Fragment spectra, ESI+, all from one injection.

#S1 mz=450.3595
397.311 999 C27H41O2+ (2 H2O + NH3 lost)
415.322 613 C27H43O3+ (H2O + NH3 lost)
135.081 241 C9H11O+
175.112 214 C12H15O+
95.086 205 C7H11+
107.086 195 C8H11+
105.070 175 C8H9+
81.070 174 C6H9+
145.102 146 C11H13+
133.102 132 C10H13+
159.117 130 C12H15+
97.101 118 C7H13+
147.117 113 C11H15+
55.055 104 C4H7+
93.070 104 C7H9+
69.070 100 C5H9+
67.054 95 C5H7+
109.102 93 C8H13+
Best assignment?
C27H48NO4+; most likely C27H44O4 as [M+NH4]+. No structure assigned. It comes off at 6.6 min.

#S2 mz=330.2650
277.217 999 C18H29O2+ (2 H2O + NH3 lost)
71.086 762 C5H11+
99.081 674 C6H11O+
81.070 513 C6H9+
151.112 391 C10H15O+
95.086 386 C7H11+
67.054 338 C5H7+
295.228 310 C18H31O3+ (H2O + NH3 lost)
93.070 306 C7H9+
79.054 277 C6H7+
98.985 277
161.134 243 C12H17+
107.086 239 C8H11+
179.144 227 C12H19O+
121.102 227 C9H13+
69.070 224 C5H9+
83.086 221 C6H11+
55.055 211 C4H7+
Best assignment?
C18H36NO4+; most likely C18H32O4 as [M+NH4]+. No structure assigned. It comes off at 6.5 min.

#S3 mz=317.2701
69.070 999 C5H9+
83.086 751 C6H11+
55.055 662 C4H7+
81.070 599 C6H9+
97.102 582 C7H13+
95.086 537 C7H11+
263.238 471 C18H31O+ (3 H2O lost)
245.227 354
67.055 352 C5H7+
111.117 304
109.102 302 C8H13+
57.070 301 C4H9+
133.102 260
119.086 222
93.070 213
147.117 196
107.086 196
121.101 195
What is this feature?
Tentative: 9,10-Dihydroxystearic acid (C18H36O4, [M+H]+), CCCCCCCCC(O)C(O)CCCCCCCC(=O)O, or a close isomer. Chain isomers are possible. It comes off at 6.5 min.

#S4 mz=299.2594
69.070 999 C5H9+
83.086 701 C6H11+
55.055 655 C4H7+
97.102 637 C7H13+
81.070 569 C6H9+
95.086 527 C7H11+
263.238 428 C18H31O+ (2 H2O lost)
67.055 359 C5H7+
245.226 356 C18H29+ (3 H2O lost)
111.117 334 C8H15+
109.101 288 C8H13+
57.070 261 C4H9+
119.086 245 C9H11+
93.070 202 C7H9+
121.101 200 C9H13+
133.102 194 C10H13+
161.133 185 C12H17+
107.086 184 C8H11+
Annotation?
Composition C18H35O3+; not identified further. It comes off at 6.6 min.

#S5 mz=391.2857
309.258 999 C23H33+ (CH6O4 lost)
355.264 900 C24H35O2+ (2 H2O lost)
145.102 795 C11H13+
373.274 624 C24H37O3+ (H2O lost)
337.253 281 C24H33O+ (3 H2O lost)
81.070 228 C6H9+
107.086 226 C8H11+
149.133 220 C11H17+
199.149 220 C15H19+
93.070 205 C7H9+
105.070 203 C8H9+
95.086 202 C7H11+
147.117 178 C11H15+
119.086 171 C9H11+
133.102 158 C10H13+
121.102 157 C9H13+
109.102 154 C8H13+
201.164 150 C15H21+
What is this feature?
12-Ketolithocholic acid, C24H38O4, [M+H]+, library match (level 2). SMILES CC(CCC(=O)O)C1CCC2C3CCC4CC(O)CCC4(C)C3CC(=O)C12C. It comes off at 6.6 min.

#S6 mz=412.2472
271.227 999 C16H31O3+
62.060 214 C2H8NO+
81.070 170 C6H9+
57.070 165 C4H9+
95.086 123 C7H11+
71.086 120 C5H11+
109.102 104 C8H13+
97.101 100 C7H13+
240.232 89 C15H30NO+
83.086 84 C6H11+
93.070 74 C7H9+
85.101 73 C6H13+
67.054 67 C5H7+
55.055 66 C4H7+
351.191 57 C16H32O6P+ (C2H7NO lost)
69.070 53 C5H9+
123.118 52 C9H15+
79.055 52 C6H7+
Best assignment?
Lipid: LPE 13:0 (C18H38NO7P, [M+H]+). It comes off at 6.6 min.

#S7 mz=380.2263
151.076 999 C9H11O2+
75.027 675 C3H7S+
230.158 457 C12H24NOS+
191.107 321 C12H15O2+
69.070 259 C5H9+
92.053 204 C3H10NS+
380.231 179
111.117 99 C8H15+
123.081 94 C8H11O+
95.086 90 C7H11+
271.170 86 C18H23O2+
139.112 77 C9H15O+
177.091 73 C11H13O2+
242.157 70 C13H24NOS+
289.181 68 C18H25O3+ (C3H9NS lost)
81.070 64 C6H9+
135.081 58 C9H11O+
67.054 52 C5H7+
Best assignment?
C21H34NO3S+; most likely C21H33NO3S as [M+H]+. No structure assigned. It comes off at 6.5 min.
Ranked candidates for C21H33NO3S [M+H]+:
- CSCCNC(=O)C(C)CCCC1(C)CCc2cc(O)c(C)c(C)c2O1 (in silico) (0.21)
- other (0.79)

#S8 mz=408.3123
373.274 999 C24H37O3+ (H2O + NH3 lost)
355.264 693 C24H35O2+ (2 H2O + NH3 lost)
309.258 610 C23H33+ (CH9NO4 lost)
145.102 526 C11H13+
391.285 369 C24H39O4+ (NH3 lost)
337.253 176 C24H33O+ (H9NO3 lost)
81.070 153 C6H9+
107.086 144 C8H11+
149.133 139 C11H17+
199.149 139 C15H19+
147.117 135 C11H15+
93.070 130 C7H9+
105.070 124 C8H9+
109.102 120 C8H13+
95.086 115 C7H11+
119.086 115 C9H11+
213.164 108 C16H21+
133.102 106 C10H13+
Identity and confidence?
[M+NH4]+ of 12-Ketolithocholic acid (C24H38O4); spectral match. CC(CCC(=O)O)C1CCC2C3CCC4CC(O)CCC4(C)C3CC(=O)C12C. It comes off at 6.6 min.

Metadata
Organism or sample type: Mus musculus
MS platform: Q Exactive
Study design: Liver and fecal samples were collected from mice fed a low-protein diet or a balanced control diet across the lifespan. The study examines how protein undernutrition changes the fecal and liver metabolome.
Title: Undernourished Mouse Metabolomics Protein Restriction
